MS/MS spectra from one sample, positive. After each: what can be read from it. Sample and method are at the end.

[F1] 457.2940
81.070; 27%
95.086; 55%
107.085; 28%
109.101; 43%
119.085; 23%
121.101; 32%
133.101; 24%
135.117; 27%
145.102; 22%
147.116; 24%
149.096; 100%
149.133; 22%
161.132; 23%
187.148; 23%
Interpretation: The ion is C28H41O5+. (p = 0.96). RT = 5.5 min.
Peaks: 81.070 C6H9+ | 95.086 C7H11+ | 107.085 C8H11+ | 109.101 C8H13+ | 119.085 C9H11+ | 121.101 C9H13+ | 133.101 C10H13+ | 135.117 C10H15+ | 145.102 C11H13+ | 147.116 C11H15+ | 149.096 C10H13O+ | 149.133 C11H17+ | 161.132 C12H17+ | 187.148 C14H19+

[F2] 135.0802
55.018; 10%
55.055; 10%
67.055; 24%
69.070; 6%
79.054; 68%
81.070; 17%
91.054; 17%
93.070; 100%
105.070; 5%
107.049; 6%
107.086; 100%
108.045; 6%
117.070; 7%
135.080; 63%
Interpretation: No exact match. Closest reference: Benzyl alcohol, OCc1ccccc1 ([M+H]+ 109.0648), shifted by +26.0157 (+C2H2). Ion C9H11O+, neutral C9H10O. Likely change: C2H2 more (two carbons and a double bond). The link is tentative. RT = 4.1 min.
Peaks: 55.055 C4H7+ (loss of C5H4O) | 67.055 C5H7+ (loss of C4H4O) | 69.070 C5H9+ (loss of C4H2O) | 79.054 C6H7+ (loss of C3H4O) | 81.070 C6H9+ (loss of C3H2O) | 91.054 C7H7+ (loss of C2H4O) | 93.070 C7H9+ (loss of C2H2O) | 105.070 C8H9+ (loss of CH2O) | 107.086 C8H11+ (loss of CO) | 117.070 C9H9+ (loss of H2O) | 135.080 C9H11O+ (precursor)

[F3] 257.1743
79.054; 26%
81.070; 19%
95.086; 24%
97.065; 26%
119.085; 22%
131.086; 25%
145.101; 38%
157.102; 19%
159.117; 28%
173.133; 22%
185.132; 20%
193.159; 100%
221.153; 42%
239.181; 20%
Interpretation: Precursor ion composition C14H25O4+; no structure assigned. RT = 3.8 min.
Peaks: 79.054 C6H7+ | 81.070 C6H9+ | 95.086 C7H11+ | 97.065 C6H9O+ | 119.085 C9H11+ | 131.086 C10H11+ | 145.101 C11H13+ | 157.102 C12H13+ | 159.117 C12H15+ (loss of C2H10O4) | 173.133 C13H17+ (loss of CH8O4) | 185.132 C14H17+ (loss of H8O4) | 193.159 C13H21O+ (loss of CH2O2 + H2O) | 221.153 C14H21O2+ (loss of 2 H2O)

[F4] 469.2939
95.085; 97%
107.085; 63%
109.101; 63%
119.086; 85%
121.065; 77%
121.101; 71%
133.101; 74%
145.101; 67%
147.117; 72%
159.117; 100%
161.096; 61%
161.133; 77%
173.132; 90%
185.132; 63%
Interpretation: The ion is C29H41O5+. This ion alone may not settle the call. (p = 0.92). RT = 5.0 min.
Peaks: 95.085 C7H11+ | 107.085 C8H11+ | 109.101 C8H13+ | 119.086 C9H11+ | 121.065 C8H9O+ | 121.101 C9H13+ | 133.101 C10H13+ | 145.101 C11H13+ | 147.117 C11H15+ | 159.117 C12H15+ | 161.096 C11H13O+ | 161.133 C12H17+ | 173.132 C13H17+ | 185.132 C14H17+

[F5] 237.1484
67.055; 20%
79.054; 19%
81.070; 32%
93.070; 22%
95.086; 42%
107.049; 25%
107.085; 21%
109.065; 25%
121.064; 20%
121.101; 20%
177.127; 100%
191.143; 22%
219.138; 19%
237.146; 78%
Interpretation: No annotation. RT = 4.2 min

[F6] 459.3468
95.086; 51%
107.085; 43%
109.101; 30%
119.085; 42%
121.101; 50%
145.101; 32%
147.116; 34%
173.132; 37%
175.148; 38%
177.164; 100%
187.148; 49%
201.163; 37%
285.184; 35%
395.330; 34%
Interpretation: C29H46O4, [M+H]+: Platanic acid or an isomer (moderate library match). CC(=O)C1CCC2(C(=O)O)CCC3(C)C(CCC4C5(C)CCC(O)C(C)(C)C5CCC43C)C12. Class: Lipids and lipid-like molecules > Steroids and steroid derivatives. RT = 5.8 min.
Peaks: 95.086 C7H11+ | 107.085 C8H11+ | 109.101 C8H13+ | 119.085 C9H11+ | 121.101 C9H13+ | 145.101 C11H13+ | 147.116 C11H15+ | 173.132 C13H17+ | 175.148 C13H19+ | 177.164 C13H21+ | 187.148 C14H19+ | 201.163 C15H21+ | 395.330 C28H43O+ (loss of CH2O2 + H2O)

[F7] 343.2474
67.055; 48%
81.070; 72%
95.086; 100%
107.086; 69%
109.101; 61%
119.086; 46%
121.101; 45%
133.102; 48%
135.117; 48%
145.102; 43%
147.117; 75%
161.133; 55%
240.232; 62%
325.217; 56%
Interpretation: The ion is C19H35O5+. (p = 0.93). RT = 5.0 min.
Peaks: 67.055 C5H7+ | 81.070 C6H9+ | 95.086 C7H11+ | 107.086 C8H11+ | 109.101 C8H13+ | 119.086 C9H11+ | 121.101 C9H13+ | 133.102 C10H13+ | 135.117 C10H15+ | 145.102 C11H13+ | 147.117 C11H15+ | 161.133 C12H17+

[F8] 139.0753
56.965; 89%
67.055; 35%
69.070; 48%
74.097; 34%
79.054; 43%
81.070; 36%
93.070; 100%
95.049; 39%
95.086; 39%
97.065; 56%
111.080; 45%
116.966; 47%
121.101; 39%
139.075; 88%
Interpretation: The ion is C8H11O2+. (p = 1.00). RT = 3.3 min.
Peaks: 67.055 C5H7+ (loss of C3H4O2) | 69.070 C5H9+ (loss of C3H2O2) | 79.054 C6H7+ (loss of C2H4O2) | 81.070 C6H9+ (loss of C2H2O2) | 93.070 C7H9+ (loss of CH2O2) | 95.049 C6H7O+ (loss of C2H4O) | 95.086 C7H11+ (loss of CO2) | 97.065 C6H9O+ (loss of C2H2O) | 111.080 C7H11O+ (loss of CO) | 139.075 C8H11O2+ (precursor)

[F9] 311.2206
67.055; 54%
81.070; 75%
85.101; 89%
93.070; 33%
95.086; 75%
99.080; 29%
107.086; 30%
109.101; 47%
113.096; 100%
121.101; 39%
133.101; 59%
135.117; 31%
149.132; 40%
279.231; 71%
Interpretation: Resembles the [M+H-H2O]+ spectrum of FA 18:1;O2 (m/z 297.2424); the precursor differs by +O -H2. That gives C18H31O4+. Probably CH2 oxidized to a carbonyl; the site is not known. The scaffold is a hypothesis. RT = 5.3 min.
Peaks: 67.055 C5H7+ | 81.070 C6H9+ | 85.101 C6H13+ | 93.070 C7H9+ | 95.086 C7H11+ | 99.080 C6H11O+ | 107.086 C8H11+ | 109.101 C8H13+ | 113.096 C7H13O+ | 121.101 C9H13+ | 133.101 C10H13+ | 135.117 C10H15+ | 149.132 C11H17+

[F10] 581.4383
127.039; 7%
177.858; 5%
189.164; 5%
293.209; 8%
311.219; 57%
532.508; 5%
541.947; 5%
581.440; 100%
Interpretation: Ion C32H62NaO7+, likely [M+Na]+ of C32H62O7; structure open. (p = 0.93). RT = 6.5 min.
Peaks: 127.039 C6H7O3+ | 189.164 C14H21+ | 293.209 C16H30NaO3+ | 311.219 C16H32NaO4+ | 581.440 C32H62NaO7+ (precursor)

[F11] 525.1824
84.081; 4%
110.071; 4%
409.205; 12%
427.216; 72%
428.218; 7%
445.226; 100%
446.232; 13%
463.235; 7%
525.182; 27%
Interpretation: Not annotated. RT = 4.2 min

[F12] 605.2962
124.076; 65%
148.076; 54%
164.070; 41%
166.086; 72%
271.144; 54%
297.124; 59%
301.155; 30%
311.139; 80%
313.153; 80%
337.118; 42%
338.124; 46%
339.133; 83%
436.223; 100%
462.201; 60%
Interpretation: Ion C33H41N4O7+, likely [M+H]+ of C33H40N4O7; structure open. Likely class: Tetrapyrroles and derivatives. (p = 0.97). RT = 4.3 min.
Peaks: 124.076 C7H10NO+ | 148.076 C9H10NO+ | 164.070 C9H10NO2+ | 166.086 C9H12NO2+ | 271.144 C16H19N2O2+ | 297.124 C17H17N2O3+ | 301.155 C17H21N2O3+ | 311.139 C18H19N2O3+ | 313.153 C15H23NO6+• | 337.118 C19H17N2O4+ | 338.124 C16H20NO7+ | 339.133 C19H19N2O4+ | 436.223 C25H30N3O4+ | 462.201 C26H28N3O5+

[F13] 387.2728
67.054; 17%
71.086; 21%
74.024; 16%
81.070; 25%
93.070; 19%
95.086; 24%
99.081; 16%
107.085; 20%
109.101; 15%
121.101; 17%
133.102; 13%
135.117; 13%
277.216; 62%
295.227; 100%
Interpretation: Ion C21H39O6+, likely [M+H]+ of C21H38O6; structure open. (p = 0.93). RT = 4.6 min.
Peaks: 67.054 C5H7+ | 71.086 C5H11+ | 81.070 C6H9+ | 93.070 C7H9+ | 95.086 C7H11+ | 99.081 C6H11O+ | 107.085 C8H11+ | 109.101 C8H13+ | 121.101 C9H13+ | 133.102 C10H13+ | 135.117 C10H15+ | 277.216 C18H29O2+ | 295.227 C18H31O3+ (loss of C3H8O3)

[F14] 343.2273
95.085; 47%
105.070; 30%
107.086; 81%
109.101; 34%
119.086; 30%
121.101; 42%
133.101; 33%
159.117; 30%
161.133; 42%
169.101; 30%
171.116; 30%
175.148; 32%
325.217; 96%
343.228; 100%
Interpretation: The ion is C22H31O3+. (p = 0.99). RT = 6.4 min.
Ranked candidates for C22H32O4 [M+H-H2O]+: CC12CCC(O)CC1CCC1C2CCC2C(C3=CC(=O)OC3)CCC21O, p=0.18 | CC12CCC3C4CCC(O)CC4CCC3C1(O)CCC2C1=CC(=O)OC1, p=0.03 | none of these, p=0.79
Peaks: 95.085 C7H11+ | 105.070 C8H9+ | 107.086 C8H11+ | 109.101 C8H13+ | 119.086 C9H11+ | 121.101 C9H13+ | 133.101 C10H13+ | 159.117 C12H15+ | 161.133 C12H17+ | 169.101 C13H13+ | 171.116 C13H15+ | 175.148 C13H19+ | 325.217 C22H29O2+ (loss of H2O) | 343.228 C22H31O3+ (precursor)

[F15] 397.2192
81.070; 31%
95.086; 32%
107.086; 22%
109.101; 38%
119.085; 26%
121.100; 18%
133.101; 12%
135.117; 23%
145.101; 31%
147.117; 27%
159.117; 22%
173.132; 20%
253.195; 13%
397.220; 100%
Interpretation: The ion is C21H33O7+. (p = 1.00). RT = 5.7 min.
Peaks: 81.070 C6H9+ | 95.086 C7H11+ | 107.086 C8H11+ | 109.101 C8H13+ | 119.085 C9H11+ | 121.100 C9H13+ | 133.101 C10H13+ | 135.117 C10H15+ | 145.101 C11H13+ | 147.117 C11H15+ | 159.117 C12H15+ | 173.132 C13H17+ | 253.195 C19H25+ | 397.220 C21H33O7+ (precursor)

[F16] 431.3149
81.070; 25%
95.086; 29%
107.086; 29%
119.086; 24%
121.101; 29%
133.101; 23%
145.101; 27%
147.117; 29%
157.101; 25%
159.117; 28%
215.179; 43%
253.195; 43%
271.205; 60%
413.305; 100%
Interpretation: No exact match. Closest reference: diosgenin, CC1CCC2(OC1)OC1CC3C4CC=C5CC(O)CCC5(C)C4CCC3(C)C1C2C ([M+H-H2O]+ 397.3101), shifted by +34.0055 (+H2O2). Ion formula C27H43O4+. The link is tentative. RT = 5.0 min.
Peaks: 81.070 C6H9+ | 95.086 C7H11+ | 107.086 C8H11+ | 119.086 C9H11+ | 121.101 C9H13+ | 133.101 C10H13+ | 145.101 C11H13+ | 147.117 C11H15+ | 157.101 C12H13+ | 159.117 C12H15+ | 215.179 C16H23+ | 253.195 C19H25+ | 271.205 C19H27O+ | 413.305 C27H41O3+ (loss of H2O)

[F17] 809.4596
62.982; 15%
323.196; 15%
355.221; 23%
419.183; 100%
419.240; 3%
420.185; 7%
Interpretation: Not annotated. RT = 5.5 min

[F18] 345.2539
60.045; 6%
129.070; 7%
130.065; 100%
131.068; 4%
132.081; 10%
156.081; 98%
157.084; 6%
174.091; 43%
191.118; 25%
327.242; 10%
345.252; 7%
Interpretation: Ion C21H33N2O2+, likely [M+H]+ of C21H32N2O2; structure open. Likely class: Indoles and derivatives. (p = 0.98). RT = 5.9 min.
Ranked candidates for C21H32N2O2 [M+H]+: CCCCCCCCCC(=O)NC(CO)Cc1c[nH]c2ccccc12 (in silico), p=0.21 | none of these, p=0.79
Peaks: 60.045 C2H6NO+ | 129.070 C10H9+ | 130.065 C9H8N+ | 132.081 C9H10N+ | 156.081 C11H10N+ | 174.091 C11H12NO+ | 191.118 C11H15N2O+ | 327.242 C21H31N2O+ (loss of H2O) | 345.252 C21H33N2O2+ (precursor)

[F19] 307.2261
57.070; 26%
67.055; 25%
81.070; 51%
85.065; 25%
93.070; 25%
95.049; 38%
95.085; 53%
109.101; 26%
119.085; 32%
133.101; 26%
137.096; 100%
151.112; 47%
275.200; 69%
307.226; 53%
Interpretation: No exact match. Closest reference: FA 18:2;O ([M+H-H2O]+ 279.2319), shifted by +27.9949 (+CO). Ion formula C19H31O3+. The scaffold is a hypothesis. RT = 6.3 min.
Peaks: 57.070 C4H9+ | 67.055 C5H7+ | 81.070 C6H9+ | 85.065 C5H9O+ | 93.070 C7H9+ | 95.049 C6H7O+ | 95.085 C7H11+ | 109.101 C8H13+ | 119.085 C9H11+ | 133.101 C10H13+ | 137.096 C9H13O+ | 151.112 C10H15O+ | 307.226 C19H31O3+ (precursor)

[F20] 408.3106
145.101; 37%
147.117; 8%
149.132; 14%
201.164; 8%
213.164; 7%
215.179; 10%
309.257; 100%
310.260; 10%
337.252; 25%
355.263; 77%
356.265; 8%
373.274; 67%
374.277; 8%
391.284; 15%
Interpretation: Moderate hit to 12-Ketolithocholic acid, CC(CCC(=O)O)C1CCC2C3CCC4CC(O)CCC4(C)C3CC(=O)C12C; C24H38O4 as [M+NH4]+. The formula is firmer than the structure. Belongs to Steroids and steroid derivatives. RT = 5.4 min.
Peaks: 145.101 C11H13+ | 147.117 C11H15+ | 149.132 C11H17+ | 201.164 C15H21+ | 213.164 C16H21+ | 215.179 C16H23+ | 309.257 C23H33+ (loss of CH9NO4) | 337.252 C24H33O+ (loss of H9NO3) | 355.263 C24H35O2+ (loss of 2 H2O + NH3) | 373.274 C24H37O3+ (loss of H2O + NH3) | 391.284 C24H39O4+ (loss of NH3)

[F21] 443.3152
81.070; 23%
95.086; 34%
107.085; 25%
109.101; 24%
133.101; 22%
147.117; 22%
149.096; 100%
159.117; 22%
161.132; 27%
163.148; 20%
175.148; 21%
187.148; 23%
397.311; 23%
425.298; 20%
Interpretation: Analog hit: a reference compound | CC(C(O)C=CC(C)(C)O)C1CCC2(C)C3C(=O)C=C4C(CCC(O)C4(C)C)C3(C)CCC12C | [M+H]+ | delta -30.0470 | -C2H6. So [M+H]+ of C28H42O4. Treat the relationship as a lead only. RT = 5.7 min.
Peaks: 81.070 C6H9+ | 95.086 C7H11+ | 107.085 C8H11+ | 109.101 C8H13+ | 133.101 C10H13+ | 147.117 C11H15+ | 149.096 C10H13O+ | 159.117 C12H15+ | 161.132 C12H17+ | 163.148 C12H19+ | 175.148 C13H19+ | 187.148 C14H19+

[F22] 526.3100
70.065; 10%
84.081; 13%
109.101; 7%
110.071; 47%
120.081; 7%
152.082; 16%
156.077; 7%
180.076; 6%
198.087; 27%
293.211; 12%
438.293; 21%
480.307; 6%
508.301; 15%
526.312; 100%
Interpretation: Ion C26H44N3O8+, likely [M+H]+ of C26H43N3O8; structure open. (p = 0.91). RT = 3.8 min.
Peaks: 70.065 C4H8N+ | 84.081 C5H10N+ | 109.101 C8H13+ | 110.071 C5H8N3+ | 120.081 C8H10N+ | 152.082 C7H10N3O+ | 156.077 C6H10N3O2+ | 180.076 C8H10N3O2+ | 198.087 C8H12N3O3+ | 293.211 C18H29O3+ | 480.307 C25H42N3O6+ (loss of CH2O2) | 508.301 C26H42N3O7+ (loss of H2O) | 526.312 C26H44N3O8+ (precursor)

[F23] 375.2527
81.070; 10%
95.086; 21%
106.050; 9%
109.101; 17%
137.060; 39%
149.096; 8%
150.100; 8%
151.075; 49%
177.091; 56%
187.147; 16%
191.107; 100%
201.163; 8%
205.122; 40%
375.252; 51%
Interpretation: Ion C23H35O4+, likely [M+H]+ of C23H34O4; structure open. (p = 0.92). RT = 6.5 min.
Ranked candidates for C23H34O4 [M+H]+: CC(=CCCC1(C)CCc2cc(O)c(C)c(C)c2O1)CCCC(C)C(=O)O, p=0.31 | COc1cc(C)c2c(c1)CCC(C)(CCCC(C)CC=CC(C)C(=O)O)O2 (in silico), p=0.03 | none of these, p=0.66
Peaks: 81.070 C6H9+ | 95.086 C7H11+ | 109.101 C8H13+ | 137.060 C8H9O2+ | 149.096 C10H13O+ | 151.075 C9H11O2+ | 177.091 C11H13O2+ | 187.147 C14H19+ | 191.107 C12H15O2+ | 201.163 C15H21+ | 205.122 C13H17O2+ | 375.252 C23H35O4+ (precursor)

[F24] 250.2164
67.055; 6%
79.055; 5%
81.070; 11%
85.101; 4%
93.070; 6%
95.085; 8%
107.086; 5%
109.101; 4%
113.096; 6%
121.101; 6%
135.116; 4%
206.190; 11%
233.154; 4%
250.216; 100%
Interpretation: The ion is C16H28NO+. (p = 0.95). RT = 3.9 min.
Peaks: 67.055 C5H7+ | 79.055 C6H7+ | 81.070 C6H9+ | 85.101 C6H13+ | 93.070 C7H9+ | 95.085 C7H11+ | 107.086 C8H11+ | 109.101 C8H13+ | 113.096 C7H13O+ | 121.101 C9H13+ | 135.116 C10H15+ | 206.190 C14H24N+ (loss of C2H4O) | 250.216 C16H28NO+ (precursor)

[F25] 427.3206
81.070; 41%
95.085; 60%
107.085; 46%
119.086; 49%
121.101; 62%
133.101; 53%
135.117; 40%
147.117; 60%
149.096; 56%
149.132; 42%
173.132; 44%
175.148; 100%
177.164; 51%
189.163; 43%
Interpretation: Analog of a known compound (CC1(C(=O)O)CCC2(C)CCC3(C)C(=C2C1)CC(=O)C1C2(C)CCC(=O)C(C)(C)C2CCC13C); mass difference -42.0106, -C2H2O. Formula C28H42O3, [M+H]+. Treat the relationship as a lead only. RT = 6.2 min.
Peaks: 81.070 C6H9+ | 95.085 C7H11+ | 107.085 C8H11+ | 119.086 C9H11+ | 121.101 C9H13+ | 133.101 C10H13+ | 135.117 C10H15+ | 147.117 C11H15+ | 149.096 C10H13O+ | 149.132 C11H17+ | 173.132 C13H17+ | 175.148 C13H19+ | 177.164 C13H21+ | 189.163 C14H21+

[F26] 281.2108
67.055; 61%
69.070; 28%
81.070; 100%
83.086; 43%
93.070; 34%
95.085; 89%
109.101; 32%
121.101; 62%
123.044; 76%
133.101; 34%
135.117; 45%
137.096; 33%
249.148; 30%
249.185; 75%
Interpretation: The ion is C17H29O3+. (p = 1.00). RT = 5.3 min.
Peaks: 67.055 C5H7+ | 69.070 C5H9+ | 81.070 C6H9+ | 83.086 C6H11+ | 93.070 C7H9+ | 95.085 C7H11+ | 109.101 C8H13+ | 121.101 C9H13+ | 123.044 C7H7O2+ | 133.101 C10H13+ | 135.117 C10H15+ | 137.096 C9H13O+ | 249.185 C16H25O2+ (loss of CH4O)

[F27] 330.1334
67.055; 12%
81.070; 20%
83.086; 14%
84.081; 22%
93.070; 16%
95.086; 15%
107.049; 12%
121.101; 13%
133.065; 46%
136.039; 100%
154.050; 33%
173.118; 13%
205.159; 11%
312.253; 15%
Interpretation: Ion C18H20NO5+, likely [M+H]+ of C18H19NO5; structure open. Likely class: Benzene and substituted derivatives. (p = 0.91). RT = 4.0 min.
Peaks: 67.055 C5H7+ | 81.070 C6H9+ | 83.086 C6H11+ | 84.081 C5H10N+ | 93.070 C7H9+ | 95.086 C7H11+ | 107.049 C7H7O+ | 121.101 C9H13+ | 133.065 C9H9O+ | 136.039 C7H6NO2+ | 154.050 C7H8NO3+

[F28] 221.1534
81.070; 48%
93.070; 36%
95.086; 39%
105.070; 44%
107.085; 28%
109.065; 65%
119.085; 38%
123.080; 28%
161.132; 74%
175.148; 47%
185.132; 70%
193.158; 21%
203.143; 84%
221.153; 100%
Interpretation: Level 3: related to the [M+H]+ ion of Valerenic acid, CC(=CC1CCC(C)C2CCC(C)=C12)C(=O)O, with -CH2 (-14.0157 Da). That gives C14H20O2 ([M+H]+). Probably one CH2 fewer (demethylated form or lower homolog); the site is not known. Treat the relationship as a lead only. RT = 4.9 min.
Peaks: 81.070 C6H9+ | 93.070 C7H9+ | 95.086 C7H11+ | 105.070 C8H9+ | 107.085 C8H11+ | 109.065 C7H9O+ | 119.085 C9H11+ | 123.080 C8H11O+ (loss of C6H10O) | 161.132 C12H17+ (loss of C2H4O2) | 175.148 C13H19+ (loss of CH2O2) | 185.132 C14H17+ (loss of 2 H2O) | 203.143 C14H19O+ (loss of H2O) | 221.153 C14H21O2+ (precursor)

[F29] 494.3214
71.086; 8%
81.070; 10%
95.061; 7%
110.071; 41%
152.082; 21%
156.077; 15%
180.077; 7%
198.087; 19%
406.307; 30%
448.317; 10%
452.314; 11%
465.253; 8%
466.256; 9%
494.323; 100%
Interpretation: Ion C26H44N3O6+, likely [M+H]+ of C26H43N3O6; structure open. Likely class: Carboxylic acids and derivatives. (p = 0.91). RT = 4.7 min.
Ranked candidates for C26H43N3O6 [M+H]+: CC(=O)N(C(=O)CCCCCCCCCCCCCCCCC(=O)O)C(Cc1cnc[nH]1)C(=O)O (in silico), p=0.17 | none of these, p=0.83
Peaks: 71.086 C5H11+ | 81.070 C6H9+ | 95.061 C5H7N2+ | 110.071 C5H8N3+ | 152.082 C7H10N3O+ | 156.077 C6H10N3O2+ | 180.077 C8H10N3O2+ | 198.087 C8H12N3O3+ | 406.307 C23H40N3O3+ (loss of C3H4O3) | 448.317 C25H42N3O4+ (loss of CH2O2) | 494.323 C26H44N3O6+ (precursor)

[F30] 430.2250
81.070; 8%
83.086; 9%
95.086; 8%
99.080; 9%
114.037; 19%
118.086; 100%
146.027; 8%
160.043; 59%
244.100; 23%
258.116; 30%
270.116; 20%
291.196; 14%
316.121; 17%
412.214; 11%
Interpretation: Tentative composition C21H36NO6S+. (p = 0.50). RT = 4.2 min.
Peaks: 81.070 C6H9+ | 83.086 C6H11+ | 95.086 C7H11+ | 99.080 C6H11O+ | 114.037 C5H8NS+ | 118.086 C5H12NO2+ | 146.027 C5H8NO2S+ | 160.043 C6H10NO2S+ | 244.100 C11H18NO3S+ | 258.116 C12H20NO3S+ | 270.116 C13H20NO3S+ | 291.196 C18H27O3+ | 316.121 C14H22NO5S+ | 412.214 C21H34NO5S+ (loss of H2O)

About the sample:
Species: Mus musculus
Instrument: Q Exactive
Run details: method: C18 reverse phase, positive mode, Q Exactive; extract: methanol-water (1:1); treatment: MV; material: stool; latitude and longitude as deposited: 42.06 N, 87.67 W; sleep: sleep deprivation; strain: C57BL/6N; time: pre sleep deprivation
Data set: ONR Primary - Stool
Tags: sleep, GNPS, ONR, Stool, Metabolomics
